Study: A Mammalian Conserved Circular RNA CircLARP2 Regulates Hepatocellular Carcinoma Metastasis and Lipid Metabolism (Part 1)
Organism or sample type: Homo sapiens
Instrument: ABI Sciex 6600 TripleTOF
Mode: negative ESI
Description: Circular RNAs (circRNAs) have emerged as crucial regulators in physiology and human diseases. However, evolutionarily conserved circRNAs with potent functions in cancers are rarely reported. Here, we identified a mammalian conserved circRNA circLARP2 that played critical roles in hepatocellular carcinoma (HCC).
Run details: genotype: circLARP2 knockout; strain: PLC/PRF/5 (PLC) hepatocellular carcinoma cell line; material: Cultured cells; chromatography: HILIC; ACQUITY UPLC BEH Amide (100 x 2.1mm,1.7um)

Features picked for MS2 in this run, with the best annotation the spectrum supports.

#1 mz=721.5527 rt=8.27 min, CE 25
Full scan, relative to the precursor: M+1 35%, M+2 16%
78.958  7; 168.043  22 = C4H11NO4P-; 227.203  2; 661.531  100 = C36H74N2O6P- loss of C2H4O2
Annotation?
sphingomyelin; SM 32:0;O2; C37H77N2O6P; [M+HCOO]-.

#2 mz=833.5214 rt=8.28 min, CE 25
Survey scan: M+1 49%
78.958  7; 152.996  17 = C3H6O5P-; 223.002  7 = C6H8O7P-; 241.012  31 = C6H10O8P-; 253.218  28 = C16H29O2-; 281.250  38 = C18H33O2-; 282.252  4; 297.039  5 = C9H14O9P-; 389.211  4 = C19H34O6P-; 417.243  17 = C21H38O6P-;
551.266  4; 579.294  9 = C27H48O11P-; 746.489  4; 833.522  100 = precursor
Identity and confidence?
PI 16:1_18:1, C43H79O13P, [M-H]-; phosphatidylinositol by its class-specific fragments.

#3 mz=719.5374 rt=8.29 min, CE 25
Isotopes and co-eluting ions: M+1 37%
78.958  9; 152.995  13; 168.043  16 = C4H11NO4P-; 227.202  20 = C14H27O2-; 253.216  6; 255.234  32 = C16H31O2-; 256.237  9; 281.250  45 = C18H33O2-; 282.253  6; 301.902  10;
345.287  5; 420.158  5; 450.832  5; 659.516  100 = C36H72N2O6P- loss of C2H4O2
What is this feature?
[M+HCOO]- of SM 32:1;O2, C37H75N2O6P (rule-based lipid annotation).

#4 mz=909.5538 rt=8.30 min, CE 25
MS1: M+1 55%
78.958  6; 112.985  6; 152.995  13 = C3H6O5P-; 223.002  12 = C6H8O7P-; 241.012  40 = C6H10O8P-; 281.250  49 = C18H33O2-; 285.258  5; 297.038  6; 318.085  4; 329.249  34 = C22H33O2-;
339.291  4 = C21H39O3-; 417.244  17 = C28H33O3-; 579.299  12; 909.553  100 = precursor
Annotation?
PI 18:1_22:5, C49H83O13P, [M-H]-; phosphatidylinositol by its class-specific fragments.

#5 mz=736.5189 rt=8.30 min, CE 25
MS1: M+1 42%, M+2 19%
168.043  5 = C4H11NO4P-; 213.185  7; 227.178  5; 227.202  75 = C14H27O2-; 241.218  100 = C15H29O2-; 249.167  3; 253.216  3; 255.234  16 = C16H31O2-; 277.218  8 = C18H29O2-; 279.234  5 = C18H31O2-;
452.281  7 = C21H43NO7P-; 676.496  43 = C36H71NO8P- loss of C2H4O2; 686.542  3; 736.514  3 = precursor
Annotation?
[M+HCOO]- of PC 14:0_15:0, C37H74NO8P (rule-based lipid annotation).

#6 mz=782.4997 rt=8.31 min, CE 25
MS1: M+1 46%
78.958  11; 95.932  2; 152.996  24 = C3H6O5P-; 253.218  11 = C16H29O2-; 255.234  100 = C16H31O2-; 281.249  3; 303.234  11 = C20H31O2-; 391.227  26 = C19H36O6P-; 409.236  11 = C19H38O7P-; 695.471  19;
722.538  19; 782.503  4 = precursor
Which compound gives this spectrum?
Head-group and chain ions give phosphatidylserine: PS 16:0_20:4, C42H74NO10P, [M-H]-. Double-bond positions are not determined.

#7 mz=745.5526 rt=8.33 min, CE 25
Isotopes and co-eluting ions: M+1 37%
78.958  7; 152.996  3; 168.043  21 = C4H11NO4P-; 253.218  3; 255.234  3; 279.233  4; 281.250  10 = C18H33O2-; 685.532  100 = C38H74N2O6P- loss of C2H4O2
What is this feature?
Lipid: SM 34:2;O2 (C39H77N2O6P, [M+HCOO]-).

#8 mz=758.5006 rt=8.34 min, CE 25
78.958  26; 96.969  3; 152.996  49 = C3H6O5P-; 253.218  41 = C16H29O2-; 271.229  4 = C16H31O3-; 281.250  100 = C18H33O2-; 305.252  3; 389.212  20 = C19H34O6P-; 417.243  54 = C21H38O6P-; 435.254  18 = C21H40O7P-;
671.468  58 = C37H68O8P- loss of C3H5NO2; 671.587  4; 697.220  3; 758.504  17 = precursor
What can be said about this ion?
Head-group and chain ions give phosphatidylserine: PS 16:1_18:1, C40H74NO10P, [M-H]-. Double-bond positions are not determined.

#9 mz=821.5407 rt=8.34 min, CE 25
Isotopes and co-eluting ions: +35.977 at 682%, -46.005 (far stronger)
120.104  6; 152.996  14 = C3H6O5P-; 185.218  5; 241.015  7; 241.218  11 = C15H29O2-; 255.234  5 = C16H31O2-; 281.249  100 = C18H33O2-; 285.260  7 = C21H33-; 307.264  8 = C20H35O2-; 329.250  37 = C22H33O2-;
417.244  11 = C28H33O3-; 628.431  5
What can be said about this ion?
Composition C46H78O10P-; not identified further. Class: Glycerophospholipids.

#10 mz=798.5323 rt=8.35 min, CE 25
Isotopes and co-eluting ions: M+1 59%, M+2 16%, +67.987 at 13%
227.202  30 = C14H27O2-; 249.187  56 = C16H25O2-; 255.234  14 = C16H31O2-; 259.244  9 = C19H31-; 275.203  20 = C18H27O2-; 277.217  10; 279.235  10 = C18H31O2-; 281.250  100 = C18H33O2-; 281.283  9; 303.234  71 = C20H31O2-;
305.250  12 = C20H33O2-; 452.280  10 = C21H43NO7P-; 738.512  73 = C41H73NO8P- loss of C2H4O2; 798.537  12 = precursor
What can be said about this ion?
PC 34:4, C42H76NO8P, [M+HCOO]-; phosphatidylcholine by its class-specific fragments. Sum composition; the individual chains are not resolved.

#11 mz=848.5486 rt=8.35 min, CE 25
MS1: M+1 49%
87.121  16; 211.191  15; 253.218  100 = C16H29O2-; 266.072  18 = C13H15O4P-•; 283.245  32 = C21H31-; 319.881  17; 327.234  92 = C22H31O2-; 364.749  20; 490.253  19; 509.714  17;
620.293  19; 694.387  18 = C37H59O10P-•; 780.482  36; 788.531  73
Annotation?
Level 3: PC 16:1_22:6 | C46H78NO8P | [M+HCOO]-.

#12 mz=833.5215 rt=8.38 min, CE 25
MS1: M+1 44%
78.958  6; 152.995  14 = C3H6O5P-; 223.001  7 = C6H8O7P-; 241.012  29 = C6H10O8P-; 253.218  16 = C16H29O2-; 255.234  18 = C16H31O2-; 279.234  18 = C18H31O2-; 281.250  21 = C18H33O2-; 297.039  5 = C9H14O9P-; 391.227  8 = C19H36O6P-;
417.242  8 = C21H38O6P-; 553.281  7 = C25H46O11P-; 579.297  6 = C27H48O11P-; 833.522  100 = precursor
What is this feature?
Lipid: PI 34:2 (C43H79O13P, [M-H]-).

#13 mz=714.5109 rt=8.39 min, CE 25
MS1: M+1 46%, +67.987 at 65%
168.043  3; 227.202  13 = C14H27O2-; 253.218  100 = C16H29O2-; 279.234  24 = C18H31O2-; 478.296  3; 714.511  13 = precursor
Annotation?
Composition C39H73NO8P-; not identified further.

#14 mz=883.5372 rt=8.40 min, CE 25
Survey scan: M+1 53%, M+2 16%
78.958  7; 152.996  12 = C3H6O5P-; 223.001  9; 241.012  40 = C6H10O8P-; 259.023  3 = C6H12O9P-; 259.244  3 = C19H31-; 281.250  42 = C18H33O2-; 297.040  7; 303.234  42 = C20H31O2-; 417.242  18 = C21H38O6P-;
579.297  17 = C27H48O11P-; 597.310  4; 601.282  3 = C29H46O11P-; 883.538  100 = precursor
Best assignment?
Head-group and chain ions give phosphatidylinositol: PI 18:1_20:4, C47H81O13P, [M-H]-.

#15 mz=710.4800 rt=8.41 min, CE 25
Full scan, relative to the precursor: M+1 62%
188.783  15; 253.218  47 = C16H29O2-; 277.218  100 = C18H29O2-; 281.244  16; 593.453  14
Best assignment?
Likely formula C39H70NO8P ([M-H]-, ion C39H69NO8P-).

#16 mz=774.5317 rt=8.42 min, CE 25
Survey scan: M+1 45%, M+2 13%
168.043  2; 227.202  13 = C14H27O2-; 253.218  100 = C16H29O2-; 279.234  23 = C18H31O2-; 478.297  4; 714.511  31 = C39H73NO8P- loss of C2H4O2
Annotation?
phosphatidylcholine; PC 16:1_16:1; C40H76NO8P; [M+HCOO]-.

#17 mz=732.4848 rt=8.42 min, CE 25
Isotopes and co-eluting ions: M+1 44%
78.958  23; 96.969  3; 152.995  48 = C3H6O5P-; 253.218  43 = C16H29O2-; 255.234  100 = C16H31O2-; 389.211  14 = C19H34O6P-; 391.227  72 = C19H36O6P-; 407.221  2; 409.238  24 = C19H38O7P-; 645.453  64 = C35H66O8P- loss of C3H5NO2;
732.487  15 = precursor
Identity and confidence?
Lipid: PS 16:0_16:1 (C38H72NO10P, [M-H]-).

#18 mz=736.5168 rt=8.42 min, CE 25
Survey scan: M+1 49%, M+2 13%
168.044  5 = C4H11NO4P-; 213.186  12 = C13H25O2-; 227.202  74 = C14H27O2-; 241.218  100 = C15H29O2-; 241.246  5; 253.219  4; 255.234  18 = C16H31O2-; 277.219  3; 279.235  5; 303.235  6 = C20H31O2-;
452.281  6 = C21H43NO7P-; 560.886  3; 674.556  3; 676.494  51 = C36H71NO8P- loss of C2H4O2
Which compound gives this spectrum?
Lipid: PC 14:0_15:0 (C37H74NO8P, [M+HCOO]-).

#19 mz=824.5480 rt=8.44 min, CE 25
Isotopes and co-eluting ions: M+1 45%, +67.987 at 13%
168.043  3; 224.070  3; 253.218  48 = C16H29O2-; 259.244  7 = C19H31-; 275.204  3; 277.218  3; 279.233  2; 281.249  3; 303.234  100 = C20H31O2-; 329.251  3;
478.296  7 = C23H45NO7P-; 764.527  34 = C43H75NO8P- loss of C2H4O2
Best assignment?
PC 16:1_20:4, C44H78NO8P, [M+HCOO]-; phosphatidylcholine by its class-specific fragments.

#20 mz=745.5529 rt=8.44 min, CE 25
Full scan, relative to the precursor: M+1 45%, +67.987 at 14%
78.958  8; 152.995  6; 168.043  18 = C4H11NO4P-; 253.218  20 = C16H29O2-; 255.234  3; 279.235  3; 281.250  45 = C18H33O2-; 417.249  2; 685.532  100 = C38H74N2O6P- loss of C2H4O2
Annotation?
SM 34:2;O2, C39H77N2O6P, [M+HCOO]-; sphingomyelin by its class-specific fragments.

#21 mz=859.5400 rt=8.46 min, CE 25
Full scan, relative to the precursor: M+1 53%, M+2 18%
78.958  5; 152.996  10 = C3H6O5P-; 223.002  9 = C6H8O7P-; 241.013  33 = C6H10O8P-; 259.024  3 = C6H12O9P-; 279.234  32 = C18H31O2-; 281.250  34 = C18H33O2-; 297.039  5 = C9H14O9P-; 415.229  3 = C28H31O3-; 417.242  15 = C21H38O6P-;
577.280  3 = C27H46O11P-; 579.296  11 = C27H48O11P-; 597.307  3 = C27H50O12P-; 859.537  100 = precursor
Identity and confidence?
[M-H]- of PI 18:1_18:2, C45H81O13P (rule-based lipid annotation).

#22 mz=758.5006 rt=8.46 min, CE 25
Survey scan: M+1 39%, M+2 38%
78.958  27; 96.969  4; 152.995  52 = C3H6O5P-; 253.218  45 = C16H29O2-; 255.233  5 = C16H31O2-; 279.233  3; 281.250  100 = C18H33O2-; 389.212  19 = C19H34O6P-; 407.223  4 = C26H31O4-; 417.243  61 = C21H38O6P-;
435.253  20 = C21H40O7P-; 671.469  63 = C37H68O8P- loss of C3H5NO2; 758.501  19 = precursor
What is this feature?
Level 3: PS 16:1_18:1 | C40H74NO10P | [M-H]-.

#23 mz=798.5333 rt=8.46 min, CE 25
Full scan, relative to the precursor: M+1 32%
227.202  26 = C14H27O2-; 249.186  52 = C16H25O2-; 253.217  19 = C16H29O2-; 255.235  21 = C16H31O2-; 275.203  19 = C18H27O2-; 277.219  14 = C18H29O2-; 279.234  21 = C18H31O2-; 281.250  100 = C18H33O2-; 282.253  34; 303.234  50 = C20H31O2-;
305.250  37 = C20H33O2-; 306.253  27; 738.506  57; 798.542  44
Annotation?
phosphatidylcholine; PC 34:4; C42H76NO8P; [M+HCOO]-.

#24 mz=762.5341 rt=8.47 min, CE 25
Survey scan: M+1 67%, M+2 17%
168.042  4; 187.008  3; 213.187  5 = C13H25O2-; 224.070  3; 241.218  100 = C15H29O2-; 253.218  88 = C16H29O2-; 254.221  7; 255.231  4; 281.250  6 = C18H33O2-; 284.248  5;
327.236  3; 478.296  5 = C23H45NO7P-; 663.808  3; 702.513  44
What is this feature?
Fragments are those of a phosphatidylcholine. Mass fits PC 15:0_16:1, C39H76NO8P, as [M+HCOO]-. Double-bond positions are not determined.

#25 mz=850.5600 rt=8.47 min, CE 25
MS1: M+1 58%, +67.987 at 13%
168.042  4; 224.070  5 = C7H15NO5P-; 253.218  56 = C16H29O2-; 279.233  8 = C18H31O2-; 281.249  3; 285.260  5 = C21H33-; 303.233  7 = C20H31O2-; 329.250  100 = C22H33O2-; 478.295  8 = C23H45NO7P-; 790.544  41 = C45H77NO8P- loss of C2H4O2
Which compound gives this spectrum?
Likely formula C46H80NO8P ([M+HCOO]-, ion C47H81NO10P-). Class: Glycerophospholipids.

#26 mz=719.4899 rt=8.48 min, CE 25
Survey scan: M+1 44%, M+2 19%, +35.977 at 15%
134.981  3; 152.995  15; 168.043  3; 227.202  10 = C14H27O2-; 253.218  100 = C16H29O2-; 255.234  49 = C16H31O2-; 258.070  2; 281.250  17 = C18H33O2-; 391.230  5 = C26H31O3-; 483.275  3;
659.516  30; 719.487  50 = precursor
Annotation?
Fragments are those of a phosphatidylglycerol (or its isomer BMP). Mass fits PG 16:0_16:1, C38H73O10P, as [M-H]-.

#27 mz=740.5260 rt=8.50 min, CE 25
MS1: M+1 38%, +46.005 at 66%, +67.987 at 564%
168.043  3; 224.070  3; 253.218  73 = C16H29O2-; 279.234  100 = C18H31O2-; 478.297  3; 504.313  2; 740.526  15 = precursor
Best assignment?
Likely formula C41H76NO8P ([M-H]-, ion C41H75NO8P-).

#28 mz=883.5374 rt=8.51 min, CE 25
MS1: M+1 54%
78.958  5; 152.995  12 = C3H6O5P-; 223.002  9 = C6H8O7P-; 241.012  36 = C6H10O8P-; 259.023  3 = C6H12O9P-; 259.244  3 = C19H31-; 281.250  38 = C18H33O2-; 297.039  5 = C9H14O9P-; 303.234  36 = C20H31O2-; 417.243  18 = C21H38O6P-;
439.227  2 = C23H36O6P-; 579.297  14; 597.305  4 = C27H50O12P-; 883.538  100 = precursor
Which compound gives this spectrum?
Lipid: PI 18:1_20:4 (C47H81O13P, [M-H]-). Double-bond positions are not determined.

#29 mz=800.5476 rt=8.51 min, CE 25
168.043  3; 224.070  2; 253.218  71 = C16H29O2-; 279.234  100 = C18H31O2-; 478.297  4; 504.310  3; 740.527  39 = C41H75NO8P- loss of C2H4O2
Best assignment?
phosphatidylcholine; PC 16:1_18:2; C42H78NO8P; [M+HCOO]-. Double-bond positions are not determined.

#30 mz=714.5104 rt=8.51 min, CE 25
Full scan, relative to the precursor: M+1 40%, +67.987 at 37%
168.043  2; 227.202  10 = C14H27O2-; 251.202  2; 253.218  100 = C16H29O2-; 279.234  14 = C18H31O2-; 478.296  4; 714.511  12 = precursor
Best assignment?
Composition C39H73NO8P-; not identified further. Class: Glycerophospholipids.

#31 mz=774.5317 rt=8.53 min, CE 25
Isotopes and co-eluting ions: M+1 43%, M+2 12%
168.043  2; 227.202  13 = C14H27O2-; 251.203  3; 253.218  100 = C16H29O2-; 279.234  16 = C18H31O2-; 478.295  4 = C23H45NO7P-; 714.511  29 = C39H73NO8P- loss of C2H4O2
Best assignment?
Fragments are those of a phosphatidylcholine. Mass fits PC 16:1_16:1, C40H76NO8P, as [M+HCOO]-.

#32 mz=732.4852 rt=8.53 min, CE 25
78.958  25; 96.969  4; 152.995  49 = C3H6O5P-; 168.043  4; 253.218  45 = C16H29O2-; 255.234  100 = C16H31O2-; 281.249  2; 389.211  15 = C19H34O6P-; 391.227  67 = C19H36O6P-; 407.221  4;
409.238  28 = C19H38O7P-; 645.452  66 = C35H66O8P- loss of C3H5NO2; 673.532  18; 732.486  15 = precursor
Annotation?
Level 3: PS 16:0_16:1 | C38H72NO10P | [M-H]-.

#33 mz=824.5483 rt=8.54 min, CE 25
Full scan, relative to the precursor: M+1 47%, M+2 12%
168.043  7 = C4H11NO4P-; 253.218  43 = C16H29O2-; 255.204  3; 255.234  51 = C16H31O2-; 257.228  6 = C19H29-; 259.244  5 = C19H31-; 275.203  3; 279.235  4 = C18H31O2-; 281.250  4; 301.218  43 = C20H29O2-;
303.234  100 = C20H31O2-; 478.296  5 = C23H45NO7P-; 480.310  4 = C23H47NO7P-; 764.527  64 = C43H75NO8P- loss of C2H4O2
Annotation?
phosphatidylcholine; PC 36:5; C44H78NO8P; [M+HCOO]-.
